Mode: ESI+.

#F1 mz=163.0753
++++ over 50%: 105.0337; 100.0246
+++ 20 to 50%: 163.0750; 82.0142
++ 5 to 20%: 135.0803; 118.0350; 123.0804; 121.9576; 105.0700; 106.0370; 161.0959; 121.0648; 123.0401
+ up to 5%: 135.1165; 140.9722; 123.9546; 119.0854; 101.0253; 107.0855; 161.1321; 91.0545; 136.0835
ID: The ion is C10H11O2+. It comes off at 2816 s.
Fragment ions: m/z 163.0750 precursor; m/z 135.0803 C9H11O+ (CO lost); m/z 121.0648 C8H9O+ (C2H2O lost); m/z 105.0700 C8H9+ (C2H2O2 lost); m/z 105.0337 C7H5O+ (C3H6O lost)
Structure candidates, most likely first: Benzoylacetone, CC(=O)CC(=O)c1ccccc1 as [M+H]+: 30%; Allyl benzoate, C=CCOC(=O)c1ccccc1 as [M+H]+: 7%; 3-hydroxypropyl benzoate, O=C(OCCCO)c1ccccc1 as [M+H-H2O]+: 5%; 2-hydroxypropyl benzoate, CC(O)COC(=O)c1ccccc1 as [M+H-H2O]+: 4%; something else: 54%

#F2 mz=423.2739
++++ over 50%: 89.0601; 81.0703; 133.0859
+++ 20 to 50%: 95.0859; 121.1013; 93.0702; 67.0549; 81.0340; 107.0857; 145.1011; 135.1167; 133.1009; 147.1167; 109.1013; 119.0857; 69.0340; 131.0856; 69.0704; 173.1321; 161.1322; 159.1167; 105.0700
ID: The ion is C24H39O6+. It comes off at 2818 s.
Fragment ions: m/z 173.1321 C13H17+; m/z 161.1322 C12H17+; m/z 159.1167 C12H15+; m/z 147.1167 C11H15+; m/z 145.1011 C11H13+; m/z 135.1167 C10H15+; m/z 133.1009 C10H13+; m/z 131.0856 C10H11+; m/z 121.1013 C9H13+; m/z 119.0857 C9H11+; m/z 109.1013 C8H13+; m/z 107.0857 C8H11+; m/z 105.0700 C8H9+; m/z 95.0859 C7H11+; m/z 93.0702 C7H9+; m/z 81.0703 C6H9+; m/z 81.0340 C5H5O+; m/z 69.0704 C5H9+; m/z 69.0340 C4H5O+; m/z 67.0549 C5H7+
Structure candidates, most likely first: CCC=CCC=CCC=CCCCCCCCC(=O)OC(O)C(O)C(O)C(O)C(O)CO as [M+H-2H2O]+: 6%; CCC=CCC=CCC=CCCCCCCCC(=O)OC(C)C(=O)OC(C)C(=O)O as [M+H]+: 3%; something else: 91%

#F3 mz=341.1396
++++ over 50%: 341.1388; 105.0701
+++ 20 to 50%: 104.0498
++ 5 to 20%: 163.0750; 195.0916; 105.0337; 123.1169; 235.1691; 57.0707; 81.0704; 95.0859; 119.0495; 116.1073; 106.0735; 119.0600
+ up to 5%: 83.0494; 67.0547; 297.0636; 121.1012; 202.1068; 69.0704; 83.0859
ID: Ion C21H17N4O+, likely [M+H]+ of C21H16N4O; structure open. It comes off at 2822 s.
Fragment ions: m/z 341.1388 precursor; m/z 195.0916 C13H11N2+; m/z 163.0750 C8H9N3O+•; m/z 119.0600 C7H7N2+; m/z 119.0495 C8H7O+; m/z 105.0701 C8H9+; m/z 105.0337 C7H5O+; m/z 104.0498 C7H6N+; m/z 83.0494 C5H7O+; m/z 81.0704 C6H9+; m/z 69.0704 C5H9+; m/z 67.0547 C5H7+

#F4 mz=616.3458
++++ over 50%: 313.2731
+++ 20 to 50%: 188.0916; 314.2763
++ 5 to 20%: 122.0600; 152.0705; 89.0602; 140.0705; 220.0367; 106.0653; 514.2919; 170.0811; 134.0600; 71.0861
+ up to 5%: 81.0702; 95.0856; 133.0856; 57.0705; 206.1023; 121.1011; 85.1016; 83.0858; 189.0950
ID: Ion C27H55NO12P+, likely [M+H]+ of C27H54NO12P; structure open. It comes off at 2834 s.
Fragment ions: m/z 514.2919 C26H45NO7P+; m/z 313.2731 C19H37O3+; m/z 220.0367 C7H11NO5P+; m/z 188.0916 C8H14NO4+; m/z 170.0811 C8H12NO3+; m/z 152.0705 C8H10NO2+; m/z 140.0705 C7H10NO2+; m/z 134.0600 C8H8NO+; m/z 133.0856 C6H13O3+; m/z 122.0600 C7H8NO+; m/z 106.0653 C7H8N+; m/z 95.0856 C7H11+; m/z 89.0602 C4H9O2+; m/z 81.0702 C6H9+; m/z 71.0861 C5H11+; m/z 57.0705 C4H9+
Structure candidates for C27H54NO12P [M+H]+, most likely first: CCCCCCCCCCCCCCCC(=O)OCC(O)COP(=O)(O)OCCNCC1(O)OCC(O)C(O)C1O: 24%; CCCCCCCCCCCCCCCC(=O)OC(CO)COP(=O)(O)OCCNCC1(O)OCC(O)C(O)C1O: 9%; something else: 67%

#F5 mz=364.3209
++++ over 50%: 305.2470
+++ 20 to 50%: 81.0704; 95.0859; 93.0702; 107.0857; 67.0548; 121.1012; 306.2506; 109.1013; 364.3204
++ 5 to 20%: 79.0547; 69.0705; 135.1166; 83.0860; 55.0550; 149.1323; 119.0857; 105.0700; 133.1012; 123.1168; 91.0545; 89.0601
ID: Ion C23H42NO2+, likely [M]+ of C23H42NO2; structure open. Likely class: Organonitrogen compounds. It comes off at 2842 s.
Fragment ions: m/z 364.3204 precursor; m/z 305.2470 C20H33O2+ (C3H9N lost); m/z 149.1323 C11H17+; m/z 135.1166 C10H15+; m/z 133.1012 C10H13+; m/z 123.1168 C9H15+; m/z 121.1012 C9H13+; m/z 119.0857 C9H11+; m/z 109.1013 C8H13+; m/z 107.0857 C8H11+; m/z 105.0700 C8H9+; m/z 95.0859 C7H11+; m/z 93.0702 C7H9+; m/z 91.0545 C7H7+; m/z 83.0860 C6H11+; m/z 81.0704 C6H9+; m/z 79.0547 C6H7+; m/z 69.0705 C5H9+; m/z 67.0548 C5H7+; m/z 55.0550 C4H7+

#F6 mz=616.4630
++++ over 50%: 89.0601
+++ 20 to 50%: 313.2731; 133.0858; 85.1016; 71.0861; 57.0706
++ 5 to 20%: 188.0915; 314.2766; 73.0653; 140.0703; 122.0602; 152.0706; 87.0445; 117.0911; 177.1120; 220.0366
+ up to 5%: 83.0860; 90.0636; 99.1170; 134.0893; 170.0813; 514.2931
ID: Ion C30H66NO11+, likely [M+NH4]+ of C30H62O11; structure open. Likely class: Organooxygen compounds. It comes off at 2844 s.
Fragment ions: m/z 313.2731 C19H37O3+; m/z 188.0915 C8H14NO4+; m/z 177.1120 C8H17O4+; m/z 152.0706 C8H10NO2+; m/z 133.0858 C6H13O3+; m/z 117.0911 C6H13O2+; m/z 89.0601 C4H9O2+; m/z 87.0445 C4H7O2+; m/z 85.1016 C6H13+; m/z 83.0860 C6H11+; m/z 73.0653 C4H9O+; m/z 71.0861 C5H11+; m/z 57.0706 C4H9+
Structure candidates for C30H62O11 [M+NH4]+, most likely first: CCCCCCCCCCOCCOCCOCCOCCOCCOCCOCCOCCOCCOCCO: 46%; something else: 54%

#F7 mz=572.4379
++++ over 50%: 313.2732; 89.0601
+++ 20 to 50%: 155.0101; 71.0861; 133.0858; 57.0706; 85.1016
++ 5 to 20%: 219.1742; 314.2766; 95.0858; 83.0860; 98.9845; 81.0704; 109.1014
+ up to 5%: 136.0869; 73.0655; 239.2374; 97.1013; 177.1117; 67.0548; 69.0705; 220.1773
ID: Ion C28H62NO10+, likely [M+NH4]+ of C28H58O10; structure open. Likely class: Organooxygen compounds. It comes off at 2845 s.
Fragment ions: m/z 313.2732 C19H37O3+; m/z 239.2374 C16H31O+; m/z 219.1742 C15H23O+; m/z 133.0858 C6H13O3+; m/z 109.1014 C8H13+; m/z 95.0858 C7H11+; m/z 89.0601 C4H9O2+; m/z 85.1016 C6H13+; m/z 83.0860 C6H11+; m/z 81.0704 C6H9+; m/z 73.0655 C4H9O+; m/z 71.0861 C5H11+; m/z 57.0706 C4H9+
Structure candidates for C28H58O10 [M+NH4]+, most likely first: CCCCCCCCCCOCCOCCOCCOCCOCCOCCOCCOCCOCCO: 44%; something else: 56%

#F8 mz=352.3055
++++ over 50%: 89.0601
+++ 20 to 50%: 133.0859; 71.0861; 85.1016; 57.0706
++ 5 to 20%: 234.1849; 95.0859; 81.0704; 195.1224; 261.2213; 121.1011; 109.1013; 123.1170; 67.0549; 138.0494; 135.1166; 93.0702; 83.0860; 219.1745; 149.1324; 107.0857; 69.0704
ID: Ion C18H42NO5+, likely [M+NH4]+ of C18H38O5; structure open. Likely class: Organooxygen compounds. It comes off at 2850 s.
Fragment ions: m/z 195.1224 C8H19O5+; m/z 149.1324 C11H17+; m/z 135.1166 C10H15+; m/z 123.1170 C9H15+; m/z 121.1011 C9H13+; m/z 109.1013 C8H13+; m/z 107.0857 C8H11+; m/z 95.0859 C7H11+; m/z 93.0702 C7H9+; m/z 85.1016 C6H13+; m/z 83.0860 C6H11+; m/z 81.0704 C6H9+; m/z 71.0861 C5H11+; m/z 69.0704 C5H9+; m/z 67.0549 C5H7+; m/z 57.0706 C4H9+
Structure candidates for C18H38O5 [M+NH4]+, most likely first: 2-[2-[2-(2-decoxyethoxy)ethoxy]ethoxy]ethanol, CCCCCCCCCCOCCOCCOCCOCCO: 14%; 2-[2-[2-[2-(3-methylnonoxy)ethoxy]ethoxy]ethoxy]ethanol, CCCCCCC(C)CCOCCOCCOCCOCCO: 4%; 2-[2-[2-(2-decan-2-yloxyethoxy)ethoxy]ethoxy]ethanol, CCCCCCCCC(C)OCCOCCOCCOCCO: 4%; something else: 78%

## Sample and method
Species: Nelumbo nucifera
MS platform: Q Exactive
Study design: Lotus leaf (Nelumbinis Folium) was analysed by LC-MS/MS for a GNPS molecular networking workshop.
Sample: method: Q Exactive; material: leaf
Title: Workshop molecular network
